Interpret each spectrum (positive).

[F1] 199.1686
  m/z:55.0549 | intensity:0.071 | assignment:C4H7+
  m/z:67.0549 | intensity:0.033
  m/z:69.0704 | intensity:1.000 | assignment:C5H9+
  m/z:74.0969 | intensity:0.166
  m/z:81.0703 | intensity:0.053 | assignment:C6H9+
  m/z:83.0860 | intensity:0.086 | assignment:C6H11+
  m/z:95.0856 | intensity:0.021
  m/z:96.9610 | intensity:0.066
  m/z:100.0758 | intensity:0.040
  m/z:111.0810 | intensity:0.031
  m/z:111.1169 | intensity:0.538 | assignment:C8H15+ loss of C4H8O2
  m/z:112.1202 | intensity:0.038
  m/z:114.9716 | intensity:0.050
  m/z:121.1013 | intensity:0.047 | assignment:C9H13+ loss of C3H10O2
  m/z:128.9503 | intensity:0.068
  m/z:135.9450 | intensity:0.034
  m/z:158.9611 | intensity:0.038
  m/z:163.1481 | intensity:0.051 | assignment:C12H19+ loss of 2 H2O
-> Ion formula C12H23O2+; adduct and structure open. tR 6.5 min.

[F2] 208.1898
  m/z:57.0703 | intensity:0.028
  m/z:59.0498 | intensity:0.293 | assignment:C3H7O+
  m/z:73.0653 | intensity:1.000 | assignment:C4H9O+
  m/z:74.0686 | intensity:0.136
  m/z:74.0968 | intensity:0.041
  m/z:80.0732 | intensity:0.023
  m/z:81.0702 | intensity:0.024
  m/z:84.9600 | intensity:0.028
  m/z:89.0600 | intensity:0.029
  m/z:90.0225 | intensity:0.021
  m/z:90.9483 | intensity:0.034
  m/z:101.0600 | intensity:0.047 | assignment:C5H9O2+
  m/z:122.9744 | intensity:0.026
  m/z:123.0801 | intensity:0.024
  m/z:144.9583 | intensity:0.037
-> C10H26NO3+; most likely C10H22O3 as [M+NH4]+. No structure assigned. Likely class: Organooxygen compounds. tR 6.0 min.

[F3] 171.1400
  m/z:67.0548 | intensity:0.118 | assignment:C5H7+
  m/z:69.0705 | intensity:1.000 | assignment:C5H9+
  m/z:81.0702 | intensity:0.224 | assignment:C6H9+ loss of C4H10O2
  m/z:83.0857 | intensity:0.383 | assignment:C6H11+ loss of C4H8O2
  m/z:89.0714 | intensity:0.311
  m/z:93.0701 | intensity:0.359 | assignment:C7H9+ loss of C3H10O2
  m/z:95.0858 | intensity:0.296 | assignment:C7H11+ loss of C3H8O2
  m/z:97.0650 | intensity:0.229 | assignment:C6H9O+ loss of C4H10O
  m/z:107.0855 | intensity:0.580 | assignment:C8H11+ loss of C2H8O2
  m/z:109.1014 | intensity:0.373 | assignment:C8H13+ loss of C2H6O2
  m/z:111.0805 | intensity:0.471 | assignment:C7H11O+ loss of C3H8O
  m/z:125.0959 | intensity:0.698 | assignment:C8H13O+ loss of C2H6O
  m/z:130.9665 | intensity:0.389
  m/z:135.0807 | intensity:0.119
  m/z:135.1166 | intensity:0.463 | assignment:C10H15+ loss of 2 H2O
  m/z:153.0907 | intensity:0.516
  m/z:153.1270 | intensity:0.393 | assignment:C10H17O+ loss of H2O
  m/z:171.1361 | intensity:0.389 | assignment:precursor
-> Ion formula C10H19O2+; adduct and structure open. tR 6.6 min.

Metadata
Listed for the study as a whole: Bacteria, Fungi
Instrument: Q Exactive Plus
Study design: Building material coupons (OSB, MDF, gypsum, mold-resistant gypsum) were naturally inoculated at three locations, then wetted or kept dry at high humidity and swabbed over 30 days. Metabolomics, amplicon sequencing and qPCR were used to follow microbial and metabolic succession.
Material: building material coupon swab
Setting: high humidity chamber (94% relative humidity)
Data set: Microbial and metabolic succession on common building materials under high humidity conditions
Tags: metabolomics, built environment
Repository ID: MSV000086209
